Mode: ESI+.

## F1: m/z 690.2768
strong (>30%): 177.0909 [C11H13O2+] 163.0752 [C10H11O2+]
medium (5-30%): 151.0389 [C8H7O3+] 137.0597 [C8H9O2+] 131.0491 [C9H7O+] 221.1170 [C13H17O3+]
weak (<5%): 195.1015 169.0490 151.0754 181.0491 311.1281 125.0598 175.0754 103.0544
C34H44NO14+; most likely C34H40O14 as [M+NH4]+. No structure assigned. It comes off at 218 s.
Ranked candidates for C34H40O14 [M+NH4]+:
0.05 COc1cc(CC(CO)c2cc(C=CCO)cc(OC)c2OC2OC(COC(=O)c3ccc(O)c(OC)c3)C(O)C(O)C2O)ccc1O
0.05 COc1cc(OC2OC(COC(=O)c3ccc(O)c(OC)c3)C(O)C(O)C2O)cc(C2Oc3c(OC)cc(CCCO)cc3C2CO)c1
0.04 COc1cc(C(=O)OCC2OC(OCC3c4cc(CCCO)cc(OC)c4OC3c3ccc(O)c(OC)c3)C(O)C(O)C2O)ccc1O (in silico)
0.86 something else

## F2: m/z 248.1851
strong (>30%): 158.1174 [C8H16NO2+ (loss of C4H10O2)]
medium (5-30%): 84.0808 [C5H10N+ (loss of C7H16O4)] 230.1537 245.9246 130.0863 [C6H12NO2+ (loss of C6H14O2)] 129.8360 98.0800
Composition C12H26NO4+; not identified further. It comes off at 57 s.

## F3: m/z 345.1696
strong (>30%): 137.0596 [C8H9O2+] 123.0440 [C7H7O2+] 163.0754 [C10H11O2+ (loss of C10H14O3)]
medium (5-30%): 133.0648 [C9H9O+] 193.0495 [C10H9O4+ (loss of C10H16O)] 131.0493 [C9H7O+] 135.0805 177.0543 [C10H9O3+ (loss of C10H16O2)] 313.1072 285.1119 [C17H17O4+ (loss of C3H8O)] 163.0390 [C9H7O3+ (loss of C11H18O2)] 181.0496 [C9H9O4+ (loss of C11H16O)] 165.0548 [C9H9O3+ (loss of C11H16O2)] 327.0874 99.0440 [C5H7O2+] 183.0551 147.0437 [C9H7O2+ (loss of C11H18O3)] 135.0439 [C8H7O2+]
C20H25O5+; most likely C20H24O5 as [M+H]+. No structure assigned. It comes off at 180 s.
Ranked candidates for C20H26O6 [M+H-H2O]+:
0.12 Secoisolariciresinol, COc1cc(CC(CO)C(CO)Cc2ccc(O)c(OC)c2)ccc1O
0.88 something else

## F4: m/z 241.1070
strong (>30%): 105.0335 [C7H5O+ (loss of C5H12O4)] 223.0964 [C12H15O4+ (loss of H2O)]
medium (5-30%): 223.1324 123.0803 95.0492 [C6H7O+ (loss of C6H10O4)] 181.1223 99.0443 [C5H7O2+ (loss of C7H10O3)] 241.1052 [precursor] 97.0651 [C6H9O+ (loss of C6H8O4)] 93.0700 [C7H9+ (loss of C5H8O5)] 83.0493 [C5H7O+ (loss of C7H10O4)] 163.1118 [C11H15O+ (loss of CH2O4)] 135.0804 109.0646 [C7H9O+ (loss of C5H8O4)] 205.1225 125.0596 [C7H9O2+ (loss of C5H8O3)] 137.0961 [C9H13O+ (loss of C3H4O4)] 111.0802 [C7H11O+ (loss of C5H6O4)]
C12H17O5+; most likely C12H16O5 as [M+H]+. No structure assigned. It comes off at 160 s.
Ranked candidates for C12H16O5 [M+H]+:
0.49 [3-hydroxy-2,2-bis(hydroxymethyl)propyl] benzoate, O=C(OCC(CO)(CO)CO)c1ccccc1
0.51 something else

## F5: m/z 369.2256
strong (>30%): 369.2250 [precursor]
medium (5-30%): 351.2141 [C18H32NaO5+ (loss of H2O)]
weak (<5%): 351.1769 167.0684 [C7H12NaO3+] 295.1502 235.0929 251.1255 [C12H20NaO4+ (loss of C6H14O2)]
C18H34NaO6+; most likely C18H34O6 as [M+Na]+. No structure assigned. It comes off at 156 s.
Ranked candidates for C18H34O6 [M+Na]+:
0.14 Phloionic acid, O=C(O)CCCCCCCC(O)C(O)CCCCCCCC(=O)O
0.03 13-(2,3-dihydroxycyclopentyl)-6,7-dihydroxytridecanoic acid, O=C(O)CCCCC(O)C(O)CCCCCCC1CCC(O)C1O
0.83 something else

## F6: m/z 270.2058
strong (>30%): 270.2060 [precursor] 116.1068 [C6H14NO+ (loss of C9H14O2)] 172.1329 [C9H18NO2+ (loss of C6H10O)] 112.1119 [C7H14N+ (loss of C8H14O3)] 95.0854 [C7H11+ (loss of C8H17NO3)]
medium (5-30%): 109.1014 [C8H13+ (loss of C7H15NO3)] 137.0960 [C9H13O+ (loss of C6H15NO2)] 154.1221 [C9H16NO+ (loss of C6H12O2)] 210.1853 [C13H24NO+ (loss of C2H4O2)] 88.0393 [C3H6NO2+ (loss of C12H22O)] 155.1063 [C9H15O2+ (loss of C6H13NO)] 126.1280 [C8H16N+ (loss of C7H12O3)]
weak (<5%): 119.0852 [C9H11+ (loss of C6H17NO3)] 93.0698 [C7H9+ (loss of C8H19NO3)] 99.0800 [C6H11O+ (loss of C9H17NO2)] 258.3055 84.9011 93.1034
C15H28NO3+; most likely C15H27NO3 as [M+H]+. No structure assigned. It comes off at 301 s.

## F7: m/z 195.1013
strong (>30%): 195.1015 [precursor] 149.0960 [C10H13O+ (loss of CH2O2)] 107.0855 [C8H11+ (loss of C3H4O3)] 177.0909 [C11H13O2+ (loss of H2O)]
medium (5-30%): 135.0802 131.0854 [C10H11+ (loss of CH2O2 + H2O)] 121.1011 133.1011 [C10H13+ (loss of CH2O3)] 153.0911 105.0699 [C8H9+ (loss of C3H6O3)] 159.0802 [C11H11O+ (loss of 2 H2O)] 93.0701 [C7H9+ (loss of C4H6O3)] 91.0542 [C7H7+ (loss of C4H8O3)]
weak (<5%): 79.0543 [C6H7+ (loss of C5H8O3)] 135.0443 [C8H7O2+ (loss of C3H8O)] 109.0647 [C7H9O+ (loss of C4H6O2)] 107.0490 [C7H7O+ (loss of C4H8O2)] 109.1011 [C8H13+ (loss of C3H2O3)]
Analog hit: Loliolide | CC1(C)CC(O)CC2(C)OC(=O)C=C12 | [M+H]+ | delta -2.0157 | -H2. That gives C11H14O3 ([M+H]+). Likely change: two fewer hydrogens (one more ring or double bond). The scaffold is a hypothesis. It comes off at 74 s.

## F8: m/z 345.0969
strong (>30%): 193.0494 [C10H9O4+ (loss of C8H8O3)] 123.0439 [C7H7O2+] 165.0545 [C9H9O3+ (loss of C9H8O4)]
medium (5-30%): 147.0438 [C9H7O2+ (loss of C9H10O5)] 177.0545 [C10H9O3+ (loss of C8H8O4)] 163.0390 [C9H7O3+ (loss of C9H10O4)] 313.1066 223.0595 [C11H11O5+ (loss of C7H6O2)] 327.0859 [C18H15O6+ (loss of H2O)] 135.0437 [C8H7O2+] 317.1011 [C17H17O6+ (loss of CO)] 345.0964 [precursor]
weak (<5%): 191.0699 [C11H11O3+ (loss of C7H6O4)] 181.0495 [C9H9O4+ (loss of C9H8O3)] 119.0493 99.0439 195.0649 137.0594
Composition C18H17O7+; not identified further. It comes off at 171 s.

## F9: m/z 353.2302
strong (>30%): 353.2299 [precursor]
medium (5-30%): 335.2190 [C18H32NaO4+ (loss of H2O)]
weak (<5%): 335.1833 237.1103 [C11H18NaO4+ (loss of C7H16O)] 123.0802 107.0853 [C8H11+] 111.0803 [C7H11O+] 99.0438 [C5H7O2+] 109.0645 [C7H9O+] 307.1518
C18H34NaO5+; most likely C18H34O5 as [M+Na]+. No structure assigned. It comes off at 195 s.

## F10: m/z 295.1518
strong (>30%): 295.1520 [precursor] 249.1097 [C12H18NaO4+ (loss of C2H6O)]
medium (5-30%): 205.1199 [C11H18NaO2+ (loss of C3H6O3)] 209.1174 [C12H17O3+ (loss of C2H7NaO2)] 125.0961 277.1800 167.1067 [C10H15O2+ (loss of C4H9NaO3)] 99.0441 [C5H7O2+ (loss of C9H17NaO3)] 95.0854 [C7H11+] 153.0909 [C9H13O2+ (loss of C5H11NaO3)] 149.0963 [C10H13O+ (loss of C4H11NaO4)] 93.0699 [C7H9+] 127.0751 [C7H11O2+ (loss of C7H13NaO3)] 109.0647 [C7H9O+ (loss of C7H15NaO4)] 107.0855 [C8H11+ (loss of C6H13NaO5)] 277.1435
weak (<5%): 127.1118 [C8H15O+ (loss of C6H9NaO4)] 121.1011
Composition C14H24NaO5+; not identified further. This ion alone may not settle the call. It comes off at 221 s.

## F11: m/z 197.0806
strong (>30%): 137.0596 [C8H9O2+ (loss of C2H4O2)] 151.0752 [C9H11O2+ (loss of CH2O2)] 109.0647 [C7H9O+ (loss of C3H4O3)] 165.0545 [C9H9O3+ (loss of CH4O)]
medium (5-30%): 197.0803 [precursor] 179.1062 179.0703 [C10H11O3+ (loss of H2O)] 133.0284 91.0542 [C7H7+ (loss of C3H6O4)] 81.0700 137.0954 151.0390 123.0801 151.1119 133.1008 95.0491 [C6H7O+ (loss of C4H6O3)] 111.0803 [C7H11O+ (loss of C3H2O3)] 119.0854 [C9H11+ (loss of CH2O4)]
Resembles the [M+H-H2O]+ spectrum of Genipin (COC(=O)C1=COC(O)C2C(CO)=CCC12, m/z 209.0808); the precursor differs by -C. That gives C10H13O4+. The scaffold is a hypothesis. It comes off at 171 s.

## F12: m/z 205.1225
strong (>30%): 205.1223 [precursor] 163.1117 [C11H15O+ (loss of C2H2O)] 145.1011 [C11H13+ (loss of C2H4O2)] 147.0804 [C10H11O+ (loss of C3H6O)] 145.0648 [C10H9O+ (loss of C3H8O)] 173.0596
medium (5-30%): 149.0598 [C9H9O2+ (loss of C4H8)] 162.1040 [C11H14O+•] 117.0697 [C9H9+ (loss of C4H8O2)] 159.1169 [C12H15+ (loss of CH2O2)] 119.0853 [C9H11+ (loss of C4H6O2)] 105.0699 [C8H9+ (loss of C5H8O2)] 121.1011 187.1119 [C13H15O+ (loss of H2O)] 131.0860 [C10H11+ (loss of C3H6O2)] 123.0805 91.0541 [C7H7+ (loss of C6H10O2)] 107.0855 [C8H11+ (loss of C5H6O2)]
Composition C13H17O2+; not identified further. It comes off at 226 s.

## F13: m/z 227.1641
strong (>30%): 95.0490 [C6H7O+ (loss of C7H16O2)] 125.0959 121.1012 109.0647 [C7H9O+ (loss of C6H14O2)] 123.0804 167.0700 99.0438 167.1064 [C10H15O2+ (loss of C3H8O)] 107.0854 [C8H11+ (loss of C5H12O3)] 153.0912 [C9H13O2+ (loss of C4H10O)] 163.1114 [C11H15O+ (loss of C2H8O2)] 151.1119 [C10H15O+ (loss of C3H8O2)] 93.0699 [C7H9+ (loss of C6H14O3)] 209.1177 191.1063 209.1533 [C13H21O2+ (loss of H2O)] 181.0493 149.0963 [C10H13O+ (loss of C3H10O2)]
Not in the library, but it fragments like 5-Dodecanolide (CCCCCCCC1CCCC(=O)O1) offset by +27.9949 = +CO. Ion C13H23O3+, neutral C13H22O3. The formula is firmer than the structure. It comes off at 165 s.

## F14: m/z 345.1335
strong (>30%): 107.0856 [C8H11+] 133.1012 [C10H13+] 121.1011 217.1951 95.0855 [C7H11+] 135.1168 [C10H15+] 93.0699 [C7H9+] 147.1169 [C11H15+ (loss of C8H6O6)] 109.1012 [C8H13+] 226.2166 161.1322 [C12H17+ (loss of C7H4O6)] 159.1167 [C12H15+ (loss of C7H6O6)] 119.0856 [C9H11+] 105.0335 [C7H5O+] 201.1634 313.1069 [C18H17O5+ (loss of CH4O)] 327.2686 145.1008 [C11H13+]
Composition C19H21O6+; not identified further. This ion alone may not settle the call. It comes off at 269 s.

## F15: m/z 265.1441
strong (>30%): 207.1015 [C12H15O3+ (loss of C3H6O)] 99.0440 [C5H7O2+ (loss of C10H14O2)] 161.0961 [C11H13O+ (loss of C4H8O3)]
medium (5-30%): 189.0911 [C12H13O2+ (loss of C3H8O2)] 265.1428 [precursor] 147.0804 [C10H11O+ (loss of C5H10O3)] 119.0854 [C9H11+ (loss of C6H10O4)] 247.1331 [C15H19O3+ (loss of H2O)] 205.1226 [C13H17O2+ (loss of C2H4O2)] 109.0646 [C7H9O+ (loss of C8H12O3)] 145.1012 [C11H13+ (loss of C4H8O4)] 105.0699 [C8H9+ (loss of C7H12O4)] 149.0959 [C10H13O+ (loss of C5H8O3)] 133.1017 [C10H13+ (loss of C5H8O4)] 187.1121 [C13H15O+ (loss of C2H6O3)] 95.0492 [C6H7O+ (loss of C9H14O3)] 107.0855 [C8H11+ (loss of C7H10O4)] 81.0699 [C6H9+ (loss of C9H12O4)]
Level 3: related to the [M+H-2H2O]+ ion of Dihydroartemisinin, CC1CCC2C(C)C(O)OC3OC4(C)CCC1C32OO4, with +O (+15.9949 Da). Ion formula C15H21O4+. The scaffold is a hypothesis. It comes off at 256 s.

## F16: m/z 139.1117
strong (>30%): 97.0648 [C6H9O+ (loss of C3H6)] 139.1117 [precursor] 83.0492 [C5H7O+ (loss of C4H8)] 93.0699 [C7H9+ (loss of C2H6O)] 79.0544 [C6H7+ (loss of C3H8O)]
medium (5-30%): 95.0491 [C6H7O+ (loss of C3H8)] 95.0855 [C7H11+ (loss of C2H4O)] 121.0648 111.0803 [C7H11O+ (loss of C2H4)] 121.1011 81.0700 [C6H9+ (loss of C3H6O)] 91.0541 [C7H7+ (loss of C2H8O)] 83.0856 [C6H11+ (loss of C3H4O)] 113.9635 97.9915 116.0017
weak (<5%): 103.0541 109.0647
Composition C9H15O+; not identified further. It comes off at 270 s.

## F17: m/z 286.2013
strong (>30%): 128.1069 [C7H14NO+ (loss of C8H14O3)] 188.1280 [C9H18NO3+ (loss of C6H10O)]
medium (5-30%): 170.1173 [C9H16NO2+ (loss of C6H12O2)] 268.1905 [C15H26NO3+ (loss of H2O)] 116.1068 [C6H14NO+ (loss of C9H14O3)] 153.0907 [C9H13O2+ (loss of C6H15NO2)] 99.0804 [C6H11O+ (loss of C9H17NO3)] 286.2018 [precursor] 142.1228 [C8H16NO+ (loss of C7H12O3)]
weak (<5%): 125.0961 254.0896 135.0801
Composition C15H28NO4+; not identified further. It comes off at 280 s.

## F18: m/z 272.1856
strong (>30%): 100.0756 [C5H10NO+ (loss of C9H16O3)]
medium (5-30%): 254.2481
weak (<5%): 143.8163 193.8535 90.1229
Composition C14H26NO4+; not identified further. It comes off at 298 s.

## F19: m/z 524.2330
strong (>30%): 185.0807 [C9H13O4+]
medium (5-30%): 209.0807 [C11H13O4+] 153.0545 [C8H9O3+] 195.1013 [C11H15O3+] 227.0917 [C11H15O5+] 197.0808 [C10H13O4+] 167.0699 [C9H11O3+] 281.1009 [C14H17O6+] 194.0568 115.0388 [C5H7O3+] 263.0912 [C14H15O5+] 299.1156
weak (<5%): 97.0283 [C5H5O2+] 170.0576 211.8847 133.0492 [C5H9O4+] 311.8747
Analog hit: Kelampayoside A | COc1cc(OC2OC(COC3OCC(O)(CO)C3O)C(O)C(O)C2O)cc(OC)c1OC | [M+NH4]+ | delta +28.0313 | +C2H4. That gives C22H34O13 ([M+NH4]+). Treat the relationship as a lead only. It comes off at 130 s.

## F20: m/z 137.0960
strong (>30%): 137.0960 [precursor]
medium (5-30%): 122.0725 [C8H10O+•] 109.1012 [C8H13+ (loss of CO)] 95.0855 [C7H11+ (loss of C2H2O)] 119.0855 [C9H11+ (loss of H2O)]
weak (<5%): 81.0700 [C6H9+ (loss of C3H4O)] 91.0542 [C7H7+ (loss of C2H6O)] 93.0699 [C7H9+ (loss of C2H4O)] 95.0491 [C6H7O+ (loss of C3H6)] 109.0648 [C7H9O+ (loss of C2H4)] 121.0646 [C8H9O+ (loss of CH4)] 107.0491 [C7H7O+ (loss of C2H6)] 122.0364 79.0544 [C6H7+ (loss of C3H6O)] 135.0804 81.0337 107.0854
Composition C9H13O+; not identified further. It comes off at 215 s.

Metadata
Organism listed for the study: Homo sapiens
Mass spectrometer: Q Exactive
Setting: house
Extract: ethanol
Material: surface swab
Data set: Homechem LCMS data
Keywords: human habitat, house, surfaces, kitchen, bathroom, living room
